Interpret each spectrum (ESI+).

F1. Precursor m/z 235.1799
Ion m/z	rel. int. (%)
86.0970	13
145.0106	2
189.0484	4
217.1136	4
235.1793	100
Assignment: Likely formula C14H22N2O ([M+H]+, ion C14H23N2O+). Class: Benzene and substituted derivatives. (p = 0.92). RT 85 s.
Peaks: 86.0970 = C5H12N+; 235.1793 = C14H23N2O+ (precursor)

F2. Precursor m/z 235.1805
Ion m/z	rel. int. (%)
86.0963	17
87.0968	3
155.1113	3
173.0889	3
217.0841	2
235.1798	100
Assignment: Likely formula C14H22N2O ([M+H]+, ion C14H23N2O+). (p = 0.92). RT 232 s.
Peaks: 86.0963 = C5H12N+; 235.1798 = C14H23N2O+ (precursor)

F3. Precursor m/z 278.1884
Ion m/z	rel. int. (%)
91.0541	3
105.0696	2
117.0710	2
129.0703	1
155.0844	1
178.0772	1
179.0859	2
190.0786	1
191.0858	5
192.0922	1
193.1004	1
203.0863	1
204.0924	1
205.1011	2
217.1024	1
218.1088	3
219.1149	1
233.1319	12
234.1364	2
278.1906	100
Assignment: Level 2: Amitriptyline | C20H23N | [M+H]+ | c1ccc2c(c1)C(=CCCN(C)C)c1ccccc1CC2. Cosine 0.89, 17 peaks. RT 252 s.
Peaks: 91.0541 = C7H7+ benzyl/tropylium; 105.0696 = C8H9+; 117.0710 = C9H9+; 129.0703 = C10H9+; 155.0844 = C12H11+; 179.0859 = C14H11+; 191.0858 = C15H11+; 192.0922 = C15H12+•; 193.1004 = C15H13+; 205.1011 = C16H13+ (*C=C1c2ccccc2CCc2ccccc21); 218.1088 = C17H14+•; 233.1319 = C18H17+; 278.1906 = C20H24N+ (precursor)

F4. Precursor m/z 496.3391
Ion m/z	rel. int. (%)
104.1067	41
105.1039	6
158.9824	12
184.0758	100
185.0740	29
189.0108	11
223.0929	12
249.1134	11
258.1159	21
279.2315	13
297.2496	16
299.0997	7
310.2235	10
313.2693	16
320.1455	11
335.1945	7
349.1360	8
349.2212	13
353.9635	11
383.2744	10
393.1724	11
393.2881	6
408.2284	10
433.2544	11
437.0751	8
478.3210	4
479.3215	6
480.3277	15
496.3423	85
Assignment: The ion is C24H51NO7P+. Class: Glycerophospholipids. (p = 1.00). RT 355 s.
Peaks: 104.1067 = C5H14NO+; 184.0758 = C12H10NO+; 249.1134 = C14H17O4+; 496.3423 = C24H51NO7P+ (precursor)

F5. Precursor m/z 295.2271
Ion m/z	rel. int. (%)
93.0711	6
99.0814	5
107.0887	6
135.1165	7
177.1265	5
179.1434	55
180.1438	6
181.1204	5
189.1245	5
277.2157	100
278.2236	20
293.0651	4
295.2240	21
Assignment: Likely formula C18H30O3 ([M+H]+, ion C18H31O3+). (p = 0.91). RT 364 s.
Peaks: 99.0814 = C6H11O+; 135.1165 = C10H15+; 177.1265 = C12H17O+; 179.1434 = C12H19O+; 277.2157 = C18H29O2+; 278.2236 = C18H30O2+•; 295.2240 = C18H31O3+ (precursor)

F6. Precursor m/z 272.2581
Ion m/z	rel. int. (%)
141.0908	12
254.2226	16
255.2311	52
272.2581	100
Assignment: The ion is C16H34NO2+. (p = 0.99). RT 366 s.
Peaks: 141.0908 = C8H13O2+; 255.2311 = C16H31O2+; 272.2581 = C16H34NO2+ (precursor)

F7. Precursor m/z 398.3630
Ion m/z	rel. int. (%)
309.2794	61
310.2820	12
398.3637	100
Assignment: The ion is C24H48NO3+. Class: Fatty Acyls. (p = 1.00). RT 375 s.
Possible structures for C24H48NO3 [M]+ (probability): CCCCCCCCC=CCCCCCCCC(=O)OCC[N+](C)(C)CCO: 0.23; something else: 0.77
Peaks: 309.2794 = C20H37O2+; 398.3637 = C24H48NO3+ (precursor)

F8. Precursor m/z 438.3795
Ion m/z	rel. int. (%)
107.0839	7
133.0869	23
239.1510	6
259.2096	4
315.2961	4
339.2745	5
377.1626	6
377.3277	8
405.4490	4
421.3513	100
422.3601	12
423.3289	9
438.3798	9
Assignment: Likely formula C23H48O6 ([M+NH4]+, ion C23H52NO6+). Class: Organooxygen compounds. (p = 0.93). RT 417 s.
Possible structures for C23H48O6 [M+NH4]+ (probability): 2-[2-[2-[2-(2-tridecoxyethoxy)ethoxy]ethoxy]ethoxy]ethanol, CCCCCCCCCCCCCOCCOCCOCCOCCOCCO: 0.30; CCCCCCC(C)CCCCCOCCOCCOCCOCCOCCO (in silico): 0.03; something else: 0.67
Peaks: 377.3277 = C21H45O5+; 421.3513 = C23H49O6+; 438.3798 = C23H52NO6+ (precursor)

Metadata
Sample origin: Homo sapiens
MS platform: maXis
Preparation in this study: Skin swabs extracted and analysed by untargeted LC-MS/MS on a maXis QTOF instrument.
Material: skin swab
Clinical group: psoriasis
Title: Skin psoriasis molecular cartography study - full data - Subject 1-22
